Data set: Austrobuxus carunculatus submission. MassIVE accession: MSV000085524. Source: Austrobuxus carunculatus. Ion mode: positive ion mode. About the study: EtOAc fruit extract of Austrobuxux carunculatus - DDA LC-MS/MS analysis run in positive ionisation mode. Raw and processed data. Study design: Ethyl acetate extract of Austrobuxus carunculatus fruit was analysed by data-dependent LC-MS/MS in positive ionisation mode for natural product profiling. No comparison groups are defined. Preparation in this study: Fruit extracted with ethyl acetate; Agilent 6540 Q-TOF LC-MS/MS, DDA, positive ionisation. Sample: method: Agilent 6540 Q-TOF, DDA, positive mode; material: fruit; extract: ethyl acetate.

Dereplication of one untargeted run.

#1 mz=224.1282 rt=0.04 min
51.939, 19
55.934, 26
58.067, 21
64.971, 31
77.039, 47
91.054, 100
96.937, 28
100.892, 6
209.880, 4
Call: The ion is C12H18NO3+. (p = 0.95).
Assigned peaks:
- 91.054: C7H7+ loss of C5H11NO3
- 77.039: C6H5+ loss of C6H13NO3

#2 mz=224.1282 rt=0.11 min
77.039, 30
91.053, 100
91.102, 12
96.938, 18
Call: The ion is C12H18NO3+. (p = 0.98).
Assigned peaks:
- 91.053: C7H7+ loss of C5H11NO3
- 77.039: C6H5+ loss of C6H13NO3

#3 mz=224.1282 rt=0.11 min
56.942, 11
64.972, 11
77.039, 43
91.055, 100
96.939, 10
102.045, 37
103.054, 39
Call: The ion is C12H18NO3+. (p = 0.98).
Assigned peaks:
- 103.054: C8H7+ loss of C4H11NO3
- 91.055: C7H7+ loss of C5H11NO3
- 77.039: C6H5+ loss of C6H13NO3

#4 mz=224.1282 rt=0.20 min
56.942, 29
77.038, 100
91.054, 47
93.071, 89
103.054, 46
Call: The ion is C12H18NO3+. (p = 1.00).
Assigned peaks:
- 103.054: C8H7+ loss of C4H11NO3
- 91.054: C7H7+ loss of C5H11NO3
- 77.038: C6H5+ loss of C6H13NO3

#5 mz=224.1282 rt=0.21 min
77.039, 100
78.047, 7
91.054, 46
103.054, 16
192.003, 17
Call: The ion is C12H18NO3+. (p = 1.00).
Assigned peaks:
- 103.054: C8H7+ loss of C4H11NO3
- 91.054: C7H7+ loss of C5H11NO3
- 77.039: C6H5+ loss of C6H13NO3

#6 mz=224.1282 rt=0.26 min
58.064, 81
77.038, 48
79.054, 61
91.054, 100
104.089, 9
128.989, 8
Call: The ion is C12H18NO3+. (p = 1.00).
Assigned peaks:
- 91.054: C7H7+ loss of C5H11NO3
- 79.054: C6H7+ loss of C6H11NO3
- 77.038: C6H5+ loss of C6H13NO3
- 58.064: C3H8N+ loss of C9H10O3

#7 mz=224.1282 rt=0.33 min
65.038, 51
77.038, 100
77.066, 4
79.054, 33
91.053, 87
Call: The ion is C12H18NO3+. (p = 1.00).
Assigned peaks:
- 91.053: C7H7+ loss of C5H11NO3
- 79.054: C6H7+ loss of C6H11NO3
- 77.038: C6H5+ loss of C6H13NO3
- 65.038: C5H5+ loss of C7H13NO3

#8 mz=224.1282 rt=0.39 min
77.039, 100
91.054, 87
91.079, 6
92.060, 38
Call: The ion is C12H18NO3+. (p = 0.99).
Assigned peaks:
- 91.054: C7H7+ loss of C5H11NO3
- 77.039: C6H5+ loss of C6H13NO3

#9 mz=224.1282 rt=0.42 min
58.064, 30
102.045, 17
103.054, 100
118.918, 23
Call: The ion is C12H18NO3+. (p = 0.93).
Assigned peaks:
- 103.054: C8H7+ loss of C4H11NO3
- 58.064: C3H8N+ loss of C9H10O3

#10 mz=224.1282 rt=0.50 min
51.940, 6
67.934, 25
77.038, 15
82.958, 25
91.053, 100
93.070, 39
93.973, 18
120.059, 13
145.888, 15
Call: The ion is C12H18NO3+. (p = 0.95).
Assigned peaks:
- 93.070: C7H9+ loss of C5H9NO3
- 91.053: C7H7+ loss of C5H11NO3
- 77.038: C6H5+ loss of C6H13NO3

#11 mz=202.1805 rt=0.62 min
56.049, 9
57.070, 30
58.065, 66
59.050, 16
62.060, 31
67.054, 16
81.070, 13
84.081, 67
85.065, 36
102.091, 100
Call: Level 2: 4-Hydroxy-1-(2-hydroxyethyl)-2,2,6,6-tetramethylpiperidine | C11H23NO2 | [M+H]+ | C1C(O)CC(C)(C)N(CCO)C1(C)C.
Assigned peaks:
- 102.091: C5H12NO+ loss of C6H12O
- 85.065: C5H9O+ loss of C6H15NO
- 84.081: C5H10N+ tetrahydropyridinium (piperidine type)
- 81.070: C6H9+ loss of C5H15NO2
- 67.054: C5H7+ loss of C6H17NO2
- 62.060: C2H8NO+ loss of C9H16O
- 59.050: C3H7O+ loss of C8H17NO
- 58.065: C3H8N+ loss of C8H16O2
- 57.070: C4H9+ loss of C7H15NO2

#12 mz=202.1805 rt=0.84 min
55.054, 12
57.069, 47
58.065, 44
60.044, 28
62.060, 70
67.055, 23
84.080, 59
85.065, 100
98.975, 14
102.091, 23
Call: Level 3: C11H23NO2 | [M+H]+ | 4-Hydroxy-1-(2-hydroxyethyl)-2,2,6,6-tetramethylpiperidine or isomer | CC1(C)CC(O)CC(C)(C)N1CCO.
Assigned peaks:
- 102.091: C5H12NO+ loss of C6H12O
- 85.065: C5H9O+ loss of C6H15NO
- 84.080: C5H10N+ loss of C6H14O2
- 67.055: C5H7+ loss of C6H17NO2
- 62.060: C2H8NO+ loss of C9H16O
- 58.065: C3H8N+ loss of C8H16O2
- 57.069: C4H9+ loss of C7H15NO2
- 55.054: C4H7+ loss of C7H17NO2

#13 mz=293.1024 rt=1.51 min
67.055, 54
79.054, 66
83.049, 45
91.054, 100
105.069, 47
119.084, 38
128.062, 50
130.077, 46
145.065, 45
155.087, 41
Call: The ion is C15H17O6+. (p = 0.94).
Assigned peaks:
- 145.065: C10H9O+ loss of C5H8O5
- 130.077: C10H10+•
- 128.062: C10H8+•
- 105.069: C8H9+ loss of C7H8O6
- 91.054: C7H7+
- 83.049: C5H7O+
- 79.054: C6H7+
- 67.055: C5H7+

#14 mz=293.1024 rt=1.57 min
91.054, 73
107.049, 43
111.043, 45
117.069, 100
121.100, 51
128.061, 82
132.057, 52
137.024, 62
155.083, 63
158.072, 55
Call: The ion is C15H17O6+. (p = 0.95).
Assigned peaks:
- 158.072: C11H10O+•
- 137.024: C7H5O3+ loss of C8H12O3
- 132.057: C9H8O+•
- 121.100: C9H13+ loss of C6H4O6
- 117.069: C9H9+ loss of C6H8O6
- 107.049: C7H7O+ loss of C8H10O5
- 91.054: C7H7+

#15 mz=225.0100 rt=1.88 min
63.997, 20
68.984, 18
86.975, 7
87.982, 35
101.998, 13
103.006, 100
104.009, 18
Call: Formula only (level 4): C6H7Cl2FN4, [M+H]+.
Assigned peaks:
- 103.006: C3H4ClN2+ loss of C3H4ClFN2
- 86.975: C2ClN2+ loss of C4H8ClFN2

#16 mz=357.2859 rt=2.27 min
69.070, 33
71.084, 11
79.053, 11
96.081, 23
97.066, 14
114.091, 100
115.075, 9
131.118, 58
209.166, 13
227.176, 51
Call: C18H37N4O3+; most likely C18H36N4O3 as [M+H]+. No structure assigned. (p = 0.94).
Ranked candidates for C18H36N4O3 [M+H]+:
- NCCCCCC(=O)NCCCCCC(=O)NCCCCCC(N)=O (in silico) (0.21)
- something else (0.79)
Assigned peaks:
- 227.176: C12H23N2O2+ loss of C6H14N2O
- 131.118: C6H15N2O+
- 115.075: C6H11O2+
- 114.091: C6H12NO+
- 96.081: C6H10N+
- 69.070: C5H9+

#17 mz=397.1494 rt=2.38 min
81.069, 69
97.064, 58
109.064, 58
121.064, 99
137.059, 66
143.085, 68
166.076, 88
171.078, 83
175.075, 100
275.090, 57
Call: The ion is C19H25O9+. (p = 0.96).
Assigned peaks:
- 175.075: C11H11O2+
- 143.085: C11H11+
- 137.059: C8H9O2+
- 121.064: C8H9O+
- 109.064: C7H9O+
- 97.064: C6H9O+
- 81.069: C6H9+

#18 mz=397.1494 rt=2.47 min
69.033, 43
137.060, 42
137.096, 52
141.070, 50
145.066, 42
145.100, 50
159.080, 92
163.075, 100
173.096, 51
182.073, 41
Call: C19H25O9+; most likely C19H24O9 as [M+H]+. No structure assigned. (p = 0.93).
Assigned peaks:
- 182.073: C13H10O+•
- 173.096: C12H13O+
- 163.075: C10H11O2+
- 159.080: C11H11O+
- 145.100: C11H13+
- 141.070: C11H9+
- 137.096: C9H13O+
- 137.060: C8H9O2+
- 69.033: C4H5O+

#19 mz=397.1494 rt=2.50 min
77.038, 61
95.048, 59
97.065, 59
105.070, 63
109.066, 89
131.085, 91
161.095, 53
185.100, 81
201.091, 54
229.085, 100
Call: C19H25O9+; most likely C19H24O9 as [M+H]+. No structure assigned. (p = 0.92).
Ranked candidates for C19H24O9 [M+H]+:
- CC(=O)OCC12C(C=C(C)C(=O)C1O)OC1C(O)C(OC(C)=O)C2(C)C12CO2 (0.19)
- CC(=O)OCC12C(C=C(C)C(=O)C1O)OC1C(OC(C)=O)C(O)C2(C)C12CO2 (0.03)
- something else (0.78)
Assigned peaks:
- 229.085: C14H13O3+ loss of C5H12O6
- 201.091: C13H13O2+ loss of C6H12O7
- 161.095: C11H13O+
- 131.085: C10H11+
- 105.070: C8H9+
- 97.065: C6H9O+
- 95.048: C6H7O+
- 77.038: C6H5+

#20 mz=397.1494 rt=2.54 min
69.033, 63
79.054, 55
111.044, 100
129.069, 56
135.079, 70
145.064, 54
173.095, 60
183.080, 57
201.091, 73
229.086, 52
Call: C19H25O9+; most likely C19H24O9 as [M+H]+. No structure assigned. (p = 0.97).
Ranked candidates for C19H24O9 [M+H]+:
- CC(=O)OCC12C(C=C(C)C(=O)C1O)OC1C(O)C(OC(C)=O)C2(C)C12CO2 (0.07)
- CC(=O)OC1C(=O)C(C)=CC2OC3C(O)C(OC(C)=O)C(C)(C34CO4)C21CO (0.04)
- something else (0.89)
Assigned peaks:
- 229.086: C14H13O3+ loss of C5H12O6
- 201.091: C13H13O2+ loss of C6H12O7
- 183.080: C13H11O+
- 173.095: C12H13O+
- 145.064: C10H9O+
- 129.069: C10H9+
- 111.044: C6H7O2+
- 79.054: C6H7+
- 69.033: C4H5O+

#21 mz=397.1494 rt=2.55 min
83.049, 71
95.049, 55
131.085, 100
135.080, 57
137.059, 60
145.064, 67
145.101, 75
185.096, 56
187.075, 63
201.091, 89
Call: C19H25O9+; most likely C19H24O9 as [M+H]+. No structure assigned. (p = 0.94).
Assigned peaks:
- 201.091: C13H13O2+ loss of C6H12O7
- 187.075: C12H11O2+
- 185.096: C13H13O+
- 145.101: C11H13+
- 145.064: C10H9O+
- 137.059: C8H9O2+
- 135.080: C9H11O+
- 131.085: C10H11+
- 95.049: C6H7O+
- 83.049: C5H7O+

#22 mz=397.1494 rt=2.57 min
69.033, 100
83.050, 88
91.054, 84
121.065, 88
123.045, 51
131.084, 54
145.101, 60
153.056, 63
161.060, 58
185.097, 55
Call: C19H25O9+; most likely C19H24O9 as [M+H]+. No structure assigned. (p = 0.93).
Assigned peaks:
- 161.060: C10H9O2+
- 145.101: C11H13+
- 131.084: C10H11+
- 123.045: C7H7O2+
- 121.065: C8H9O+
- 91.054: C7H7+
- 83.050: C5H7O+
- 69.033: C4H5O+

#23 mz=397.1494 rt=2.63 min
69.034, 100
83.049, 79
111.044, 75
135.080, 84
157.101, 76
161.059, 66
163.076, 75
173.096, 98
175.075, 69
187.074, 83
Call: C19H25O9+; most likely C19H24O9 as [M+H]+. No structure assigned. (p = 0.94).
Ranked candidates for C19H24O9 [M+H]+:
- CC(=O)OCC12C(C=C(C)C(=O)C1O)OC1C(O)C(OC(C)=O)C2(C)C12CO2 (0.19)
- CC(=O)OC1C(=O)C(C)=CC2OC3C(O)C(OC(C)=O)C(C)(C34CO4)C21CO (0.14)
- CC1=CC2OC3C(OC(=O)CCC(=O)O)CC(C)(C34CO4)C2(CO)C(O)C1=O (0.09)
- something else (0.58)
Assigned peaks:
- 187.074: C12H11O2+
- 175.075: C11H11O2+
- 173.096: C12H13O+
- 163.076: C10H11O2+
- 161.059: C10H9O2+
- 157.101: C12H13+
- 135.080: C9H11O+
- 111.044: C6H7O2+
- 83.049: C5H7O+
- 69.034: C4H5O+

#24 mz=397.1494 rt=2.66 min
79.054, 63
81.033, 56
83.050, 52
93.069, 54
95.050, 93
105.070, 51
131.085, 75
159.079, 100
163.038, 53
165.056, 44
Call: C19H25O9+; most likely C19H24O9 as [M+H]+. No structure assigned. (p = 0.92).
Assigned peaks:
- 159.079: C11H11O+
- 131.085: C10H11+
- 105.070: C8H9+
- 95.050: C6H7O+
- 93.069: C7H9+
- 83.050: C5H7O+
- 81.033: C5H5O+
- 79.054: C6H7+

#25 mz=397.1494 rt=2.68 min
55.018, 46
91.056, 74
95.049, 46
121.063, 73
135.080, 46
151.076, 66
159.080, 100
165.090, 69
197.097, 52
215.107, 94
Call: C19H25O9+; most likely C19H24O9 as [M+H]+. No structure assigned. (p = 0.93).
Assigned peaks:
- 215.107: C14H15O2+ loss of C5H10O7
- 165.090: C10H13O2+
- 159.080: C11H11O+
- 151.076: C9H11O2+
- 135.080: C9H11O+
- 95.049: C6H7O+
- 55.018: C3H3O+

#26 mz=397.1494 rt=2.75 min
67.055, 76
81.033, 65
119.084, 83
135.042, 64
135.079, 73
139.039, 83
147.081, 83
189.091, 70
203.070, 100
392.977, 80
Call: The ion is C19H25O9+. (p = 0.92).
Assigned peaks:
- 203.070: C12H11O3+ loss of C7H14O6
- 189.091: C12H13O2+
- 147.081: C10H11O+
- 139.039: C7H7O3+
- 119.084: C9H11+
- 81.033: C5H5O+
- 67.055: C5H7+

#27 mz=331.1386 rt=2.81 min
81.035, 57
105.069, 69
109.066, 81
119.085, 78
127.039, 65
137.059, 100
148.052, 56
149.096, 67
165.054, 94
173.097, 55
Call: The ion is C15H23O8+. (p = 0.91).
Assigned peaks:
- 173.097: C12H13O+ loss of C3H10O7
- 165.054: C9H9O3+ loss of C6H14O5
- 149.096: C10H13O+ loss of C5H10O7
- 148.052: C9H8O2+•
- 137.059: C8H9O2+ loss of C7H14O6
- 127.039: C6H7O3+
- 119.085: C9H11+
- 109.066: C7H9O+
- 105.069: C8H9+

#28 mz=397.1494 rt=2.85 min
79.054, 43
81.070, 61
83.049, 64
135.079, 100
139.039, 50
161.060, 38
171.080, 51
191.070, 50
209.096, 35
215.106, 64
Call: C19H25O9+; most likely C19H24O9 as [M+H]+. No structure assigned. (p = 0.90).
Assigned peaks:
- 215.106: C14H15O2+ loss of C5H10O7
- 209.096: C15H13O+ loss of C4H12O8
- 191.070: C11H11O3+
- 171.080: C12H11O+
- 161.060: C10H9O2+
- 139.039: C7H7O3+
- 135.079: C9H11O+
- 83.049: C5H7O+
- 81.070: C6H9+
- 79.054: C6H7+

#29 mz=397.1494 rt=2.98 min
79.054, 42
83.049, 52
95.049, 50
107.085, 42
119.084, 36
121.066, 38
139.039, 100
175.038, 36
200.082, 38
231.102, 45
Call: C19H25O9+; most likely C19H24O9 as [M+H]+. No structure assigned. (p = 0.98).
Assigned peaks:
- 200.082: C13H12O2+•
- 175.038: C10H7O3+
- 139.039: C7H7O3+
- 107.085: C8H11+
- 95.049: C6H7O+
- 83.049: C5H7O+
- 79.054: C6H7+

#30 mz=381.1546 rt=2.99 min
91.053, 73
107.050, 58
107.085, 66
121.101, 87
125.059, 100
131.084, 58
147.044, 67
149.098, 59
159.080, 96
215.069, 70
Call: The ion is C19H25O8+. (p = 0.98).
Assigned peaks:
- 215.069: C13H11O3+ loss of C6H14O5
- 159.080: C11H11O+
- 147.044: C9H7O2+
- 131.084: C10H11+
- 125.059: C7H9O2+
- 121.101: C9H13+
- 107.085: C8H11+
- 91.053: C7H7+

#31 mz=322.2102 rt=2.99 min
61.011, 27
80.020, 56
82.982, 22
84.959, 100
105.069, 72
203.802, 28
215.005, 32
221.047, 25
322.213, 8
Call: Unassigned.

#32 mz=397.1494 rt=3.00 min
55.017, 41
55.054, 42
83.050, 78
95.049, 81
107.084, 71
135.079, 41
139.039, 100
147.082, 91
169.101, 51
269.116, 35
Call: C19H25O9+; most likely C19H24O9 as [M+H]+. No structure assigned. (p = 0.92).
Assigned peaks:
- 269.116: C17H17O3+ loss of C2H8O6
- 169.101: C13H13+
- 139.039: C7H7O3+
- 95.049: C6H7O+
- 83.050: C5H7O+
- 55.054: C4H7+
- 55.017: C3H3O+

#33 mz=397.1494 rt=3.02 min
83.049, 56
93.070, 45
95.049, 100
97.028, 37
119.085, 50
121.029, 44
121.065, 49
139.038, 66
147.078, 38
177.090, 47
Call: C19H25O9+; most likely C19H24O9 as [M+H]+. No structure assigned. (p = 0.92).
Assigned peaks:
- 139.038: C7H7O3+
- 121.065: C8H9O+
- 121.029: C7H5O2+
- 119.085: C9H11+
- 97.028: C5H5O2+
- 95.049: C6H7O+
- 93.070: C7H9+
- 83.049: C5H7O+

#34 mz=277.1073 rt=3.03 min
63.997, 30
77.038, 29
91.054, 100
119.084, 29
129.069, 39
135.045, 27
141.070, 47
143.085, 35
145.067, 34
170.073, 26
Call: The ion is C15H17O5+. (p = 1.00).
Assigned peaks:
- 170.073: C12H10O+•
- 143.085: C11H11+ loss of C4H6O5
- 141.070: C11H9+ loss of C4H8O5
- 129.069: C10H9+ loss of C5H8O5
- 91.054: C7H7+ loss of C8H10O5
- 77.038: C6H5+

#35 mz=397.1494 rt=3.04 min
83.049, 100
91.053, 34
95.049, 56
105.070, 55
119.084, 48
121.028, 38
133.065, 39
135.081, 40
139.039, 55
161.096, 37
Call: C19H25O9+; most likely C19H24O9 as [M+H]+. No structure assigned. (p = 0.90).
Assigned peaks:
- 161.096: C11H13O+
- 139.039: C7H7O3+
- 135.081: C9H11O+
- 133.065: C9H9O+
- 121.028: C7H5O2+
- 119.084: C9H11+
- 105.070: C8H9+
- 95.049: C6H7O+
- 91.053: C7H7+
- 83.049: C5H7O+

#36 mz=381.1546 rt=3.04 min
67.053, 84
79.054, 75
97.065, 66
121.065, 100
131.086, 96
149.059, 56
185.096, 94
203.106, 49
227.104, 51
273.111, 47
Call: C19H25O8+; most likely C19H24O8 as [M+H]+. No structure assigned. (p = 0.97).
Ranked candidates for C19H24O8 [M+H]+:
- Pretoxin, C=C(C)C1C2OC(=O)C1C1(O)C3OC3C3(CC(C(C)O)C(=O)O3)C1(C)C2O (0.31)
- something else (0.69)
Assigned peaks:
- 273.111: C16H17O4+ loss of C3H8O4
- 203.106: C13H15O2+ loss of C6H10O6
- 185.096: C13H13O+ loss of C6H12O7
- 149.059: C9H9O2+
- 131.086: C10H11+
- 121.065: C8H9O+
- 97.065: C6H9O+
- 79.054: C6H7+
- 67.053: C5H7+

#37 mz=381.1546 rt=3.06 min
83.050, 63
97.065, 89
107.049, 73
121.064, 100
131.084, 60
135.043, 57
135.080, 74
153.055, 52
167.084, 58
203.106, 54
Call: C19H25O8+; most likely C19H24O8 as [M+H]+. No structure assigned. (p = 0.92).
Ranked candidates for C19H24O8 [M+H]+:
- Pretoxin, C=C(C)C1C2OC(=O)C1C1(O)C3OC3C3(CC(C(C)O)C(=O)O3)C1(C)C2O (0.31)
- something else (0.69)
Assigned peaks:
- 203.106: C13H15O2+ loss of C6H10O6
- 153.055: C8H9O3+
- 135.080: C9H11O+
- 131.084: C10H11+
- 121.064: C8H9O+
- 107.049: C7H7O+
- 97.065: C6H9O+
- 83.050: C5H7O+

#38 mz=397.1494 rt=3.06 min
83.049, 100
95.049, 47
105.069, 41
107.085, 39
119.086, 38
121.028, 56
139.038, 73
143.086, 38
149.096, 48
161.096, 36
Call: C19H25O9+; most likely C19H24O9 as [M+H]+. No structure assigned. (p = 0.92).
Assigned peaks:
- 161.096: C11H13O+
- 149.096: C10H13O+
- 143.086: C11H11+
- 139.038: C7H7O3+
- 121.028: C7H5O2+
- 119.086: C9H11+
- 107.085: C8H11+
- 105.069: C8H9+
- 95.049: C6H7O+
- 83.049: C5H7O+
